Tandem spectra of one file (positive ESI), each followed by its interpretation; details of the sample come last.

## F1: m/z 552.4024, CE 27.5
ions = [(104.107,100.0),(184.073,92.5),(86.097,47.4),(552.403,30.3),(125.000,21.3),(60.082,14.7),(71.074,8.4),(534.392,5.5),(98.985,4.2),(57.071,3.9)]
Level 3: LPC 20:0 | C28H58NO7P | [M+H]+. Branching and the place of the chain on the backbone are not determined.
Annotated peaks: 60.082 C3H10N+; 86.097 C5H12N+; 98.985 H4O4P+; 104.107 C5H14NO+; 125.000 C2H6O4P+; 184.073 C5H15NO4P+; 534.392 C28H57NO6P+; 552.403 C28H59NO7P+ (precursor)

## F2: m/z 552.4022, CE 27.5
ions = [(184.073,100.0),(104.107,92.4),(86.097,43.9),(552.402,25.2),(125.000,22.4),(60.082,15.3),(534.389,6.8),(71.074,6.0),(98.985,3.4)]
[M+H]+ of LPC 20:0, C28H58NO7P (rule-based lipid annotation). Branching and the place of the chain on the backbone are not determined.
Annotated peaks: 60.082 C3H10N+; 86.097 C5H12N+; 104.107 C5H14NO+; 125.000 C2H6O4P+; 184.073 C5H15NO4P+; 552.402 C28H59NO7P+ (precursor)

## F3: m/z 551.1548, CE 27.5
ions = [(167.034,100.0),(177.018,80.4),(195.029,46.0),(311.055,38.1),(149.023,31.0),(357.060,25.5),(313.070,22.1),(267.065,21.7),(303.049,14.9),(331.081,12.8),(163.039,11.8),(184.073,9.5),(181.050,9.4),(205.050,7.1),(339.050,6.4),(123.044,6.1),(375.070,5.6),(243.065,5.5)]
C29H27O11+; most likely C29H26O11 as [M+H]+. No structure assigned.
Annotated peaks: 123.044 C7H7O2+; 149.023 C8H5O3+; 163.039 C9H7O3+; 167.034 C8H7O4+; 177.018 C9H5O4+; 181.050 C9H9O4+; 195.029 C9H7O5+; 205.050 C11H9O4+; 243.065 C14H11O4+; 267.065 C16H11O4+; 303.049 C15H11O7+; 311.055 C17H11O6+; 313.070 C17H13O6+; 331.081 C17H15O7+; 339.050 C18H11O7+; 357.060 C18H13O8+

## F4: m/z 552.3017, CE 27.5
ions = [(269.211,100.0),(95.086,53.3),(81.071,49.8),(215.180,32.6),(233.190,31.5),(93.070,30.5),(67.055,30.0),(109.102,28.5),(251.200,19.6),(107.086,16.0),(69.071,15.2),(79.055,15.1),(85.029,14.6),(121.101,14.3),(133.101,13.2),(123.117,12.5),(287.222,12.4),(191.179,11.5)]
C25H46NO12+; most likely C25H42O12 as [M+NH4]+. No structure assigned.
Annotated peaks: 67.055 C5H7+; 69.071 C5H9+; 79.055 C6H7+; 81.071 C6H9+; 85.029 C4H5O2+; 93.070 C7H9+; 95.086 C7H11+; 107.086 C8H11+; 109.102 C8H13+; 121.101 C9H13+; 123.117 C9H15+; 133.101 C10H13+; 191.179 C14H23+; 215.180 C16H23+; 233.190 C16H25O+; 251.200 C16H27O2+; 269.211 C16H29O3+; 287.222 C16H31O4+

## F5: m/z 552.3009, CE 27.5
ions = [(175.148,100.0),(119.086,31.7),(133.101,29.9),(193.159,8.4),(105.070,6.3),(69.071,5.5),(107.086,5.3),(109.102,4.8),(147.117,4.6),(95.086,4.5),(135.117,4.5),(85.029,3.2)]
C25H46NO12+; most likely C25H42O12 as [M+NH4]+. No structure assigned. Likely class: Prenol lipids.
Candidates for C25H42O12 [M+NH4]+, with the chance of each: 0.23 CC1=C(C=CC(C)OC2OC(CO)C(O)C(O)C2O)C(C)(C)CC(OC2OC(CO)C(O)C(O)C2O)C1; 0.06 3-hydroxy-beta-ionol 3-[glucosyl-(1->6)-glucoside], CC1=C(C=CC(C)O)C(C)(C)CC(OC2OC(COC3OC(CO)C(O)C(O)C3O)C(O)C(O)C2O)C1; 0.71 other
Annotated peaks: 69.071 C5H9+; 95.086 C7H11+; 105.070 C8H9+; 107.086 C8H11+; 109.102 C8H13+; 119.086 C9H11+; 133.101 C10H13+; 135.117 C10H15+; 147.117 C11H15+; 175.148 C13H19+; 193.159 C13H21O+

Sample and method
Source given for the study: Morus alba
Acquired on: Q Exactive
Data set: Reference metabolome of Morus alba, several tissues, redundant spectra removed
